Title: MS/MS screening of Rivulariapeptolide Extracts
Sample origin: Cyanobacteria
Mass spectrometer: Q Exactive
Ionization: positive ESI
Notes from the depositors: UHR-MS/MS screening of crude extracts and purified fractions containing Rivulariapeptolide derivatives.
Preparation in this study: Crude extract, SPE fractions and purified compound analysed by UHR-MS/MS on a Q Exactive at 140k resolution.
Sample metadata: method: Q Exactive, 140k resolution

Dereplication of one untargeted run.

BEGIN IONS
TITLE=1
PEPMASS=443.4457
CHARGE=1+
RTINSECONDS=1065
81.0705 42 C6H9+
83.0861 56 C6H11+
95.0860 44 C7H11+
97.1016 100 C7H13+
109.1015 45 C8H13+
111.1171 63 C8H15+
123.1170 25 C9H15+
125.1326 28 C9H17+
137.1325 20 C10H17+
407.4246 51 C28H55O+ (loss of 2 H2O)
END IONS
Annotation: Likely formula C28H58O3 ([M+H]+, ion C28H59O3+). Class: Fatty Acyls. Confidence 0.99.
Ranked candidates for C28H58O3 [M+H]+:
- octacosane-1,10,28-triol, OCCCCCCCCCCCCCCCCCCC(O)CCCCCCCCCO: 0.17
- octacosane-1,3,27-triol, CC(O)CCCCCCCCCCCCCCCCCCCCCCCC(O)CCO: 0.06
- not listed: 0.77

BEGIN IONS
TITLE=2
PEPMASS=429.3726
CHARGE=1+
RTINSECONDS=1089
163.1116 19 C11H15O+
165.0909 85 C10H13O2+
175.1115 4 C12H15O+
177.0908 5 C11H13O2+
191.1065 6 C12H15O2+
205.1221 10 C13H17O2+
219.1376 6 C14H19O2+
401.3410 5 C27H45O2+ (loss of C2H4)
411.3618 6 C29H47O+ (loss of H2O)
429.3723 100 precursor
END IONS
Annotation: The ion is C29H49O2+. Class: Prenol lipids. Confidence 0.99.

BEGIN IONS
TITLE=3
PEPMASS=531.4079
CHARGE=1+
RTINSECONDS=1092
83.0861 5 C6H11+
85.1017 11 C6H13+
97.1016 13 C7H13+
105.0008 100 C3H5O2S+
111.1171 11 C8H15+
123.0111 8 C3H7O3S+
273.1880 6 C15H29O2S+
291.1985 4 C15H31O3S+
345.2091 18 C18H33O4S+
END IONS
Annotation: Likely formula C30H58O5S ([M+H]+, ion C30H59O5S+). Class: Carboxylic acids and derivatives. Confidence 0.97.
Ranked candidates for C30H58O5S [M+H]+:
- Didodecyl 3,3'-sulphinylbispropionate, CCCCCCCCCCCCOC(=O)CC[S+]([O-])CCC(=O)OCCCCCCCCCCCC: 0.44
- CCCCCCCCCCCCOC(=O)CCSCCC(=O)OCCCCCCC(O)CCCCC: 0.04
- CCCCCCCCCCCCOC(=O)CCSCC(O)C(=O)OCCCCCCCCCCCC: 0.03
- CCCCCCCCCCCCOC(=O)CCSCCC(=O)OCCCCCCCCCCCCO (in silico): 0.03
- not listed: 0.46

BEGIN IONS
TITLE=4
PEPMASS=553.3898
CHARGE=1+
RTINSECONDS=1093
263.1978 4 C15H28NaO2+
299.1978 22
313.1804 100 C15H30NaO3S+
553.3893 85 precursor
END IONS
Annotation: Likely formula C30H58O5S ([M+Na]+, ion C30H58NaO5S+). Class: Carboxylic acids and derivatives. Another ion of the same compound would help confirm this. Confidence 0.93.

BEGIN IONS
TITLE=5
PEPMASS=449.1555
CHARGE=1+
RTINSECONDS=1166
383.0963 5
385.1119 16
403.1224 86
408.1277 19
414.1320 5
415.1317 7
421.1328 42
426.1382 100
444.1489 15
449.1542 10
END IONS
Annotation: Not annotated.

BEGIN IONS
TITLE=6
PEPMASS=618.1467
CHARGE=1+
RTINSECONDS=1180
342.0494 12
414.0340 37
432.0446 10
458.1441 13
462.1390 35 C22H15F3N9+
486.1388 15
546.1599 28 C26H19F3N9O2+ (loss of C2O3)
572.1391 25 C27H17F3N9O3+ (loss of CH2O2)
600.1340 22 C28H17F3N9O4+ (loss of H2O)
618.1444 100 precursor
END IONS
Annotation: Precursor ion composition C28H19F3N9O5+; no structure assigned.
